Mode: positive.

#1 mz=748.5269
    184.074 / 52% "C5H15NO4P+"
    185.077 / 14%
    186.078 / 5%
    203.180 / 4% "C15H23+"
    359.259 / 39% "C23H35O3+"
    361.275 / 100% "C23H37O3+"
    364.263 / 5%
    388.262 / 65%
    390.276 / 21% "C20H41NO4P+"
    482.268 / 4%
    484.280 / 11%
    579.539 / 6%
    605.552 / 11% "C39H73O4+"
    607.509 / 53% "C41H67O3+"
    655.562 / 6%
    706.538 / 7%
    722.523 / 34% "C42H75O7P+•"
    730.516 / 6% "C43H73NO6P+"
Identity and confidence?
Composition C43H75NO7P+; not identified further. Class: Glycerophospholipids. Confidence 1.00. tR 6.4 min.

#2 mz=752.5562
    203.179 / 2%
    269.227 / 2%
    294.316 / 2% "C20H40N+"
    307.300 / 2% "C21H39O+"
    330.280 / 1%
    361.274 / 45% "C23H37O3+"
    392.293 / 30% "C20H43NO4P+"
    466.329 / 1%
    484.281 / 4% "C25H43NO6P+"
    579.534 / 25% "C37H71O4+"
    611.539 / 15% "C41H71O3+"
    720.552 / 6%
    734.544 / 3%
    750.178 / 1%
    752.557 / 100% "C43H79NO7P+ precursor"
Best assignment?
Lipid PE O-38:5 (C43H78NO7P, [M+H]+); chains and positions are not fixed. Confidence 0.97. tR 7.3 min.

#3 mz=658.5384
    173.132 / 1%
    213.164 / 1%
    227.178 / 3%
    239.237 / 2%
    257.247 / 2%
    264.270 / 2%
    269.227 / 2%
    293.225 / 7% "C22H29+"
    311.237 / 12% "C22H31O+"
    313.274 / 100% "C19H37O3+"
    385.273 / 20% "C25H37O3+"
    548.539 / 4%
    588.533 / 5% "C38H70NO3+"
    623.504 / 12% "C41H67O4+"
    624.523 / 2%
    624.604 / 65%
    641.512 / 23% "C41H69O5+"
    658.541 / 94% "C41H72NO5+ precursor"
Identity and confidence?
[M+NH4]+ of DG 16:0_22:6, C41H68O5 (rule-based lipid annotation). tR 7.4 min.

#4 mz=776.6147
    184.073 / 20% "C5H15NO4P+"
    313.274 / 1% "C19H37O3+"
    385.272 / 8%
    392.292 / 4% "C20H43NO4P+"
    537.522 / 2% "C35H69O3+"
    555.532 / 1%
    593.549 / 2% "C38H73O4+"
    625.605 / 2%
    635.538 / 2% "C36H76O6P+"
    641.512 / 1%
    663.493 / 3%
    699.517 / 1%
    733.516 / 2%
    734.573 / 24% "C40H81NO8P+"
    776.612 / 100% "C43H87NO8P+ precursor"
Which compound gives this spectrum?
Lipid: PC 35:0 (C43H86NO8P, [M+H]+). tR 7.5 min.

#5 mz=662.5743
    297.258 / 5% "C22H33+"
    313.274 / 65% "C19H37O3+"
    315.270 / 13% "C22H35O+"
    327.289 / 7% "C20H39O3+"
    337.274 / 6% "C21H37O3+"
    339.288 / 10% "C21H39O3+"
    363.290 / 5% "C23H39O3+"
    385.273 / 36%
    389.304 / 40% "C25H41O3+"
    551.501 / 14%
    589.520 / 21% "C38H69O4+"
    624.561 / 9%
    624.619 / 7%
    627.530 / 34%
    642.522 / 15%
    642.631 / 9%
    645.545 / 71% "C41H73O5+"
    662.569 / 100% "C41H76NO5+ precursor"
Identity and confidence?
Ion C41H76NO5+, likely [M+NH4]+ of C41H72O5; structure open. Class: Glycerolipids. Confidence 0.94. tR 7.9 min.

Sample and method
Sample origin: Rattus norvegicus
Preparation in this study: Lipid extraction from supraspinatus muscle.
Setting: left shoulder
Health: rotator cuff tear
Time: 60 days after surgery
Material: supraspinatus muscle
Study: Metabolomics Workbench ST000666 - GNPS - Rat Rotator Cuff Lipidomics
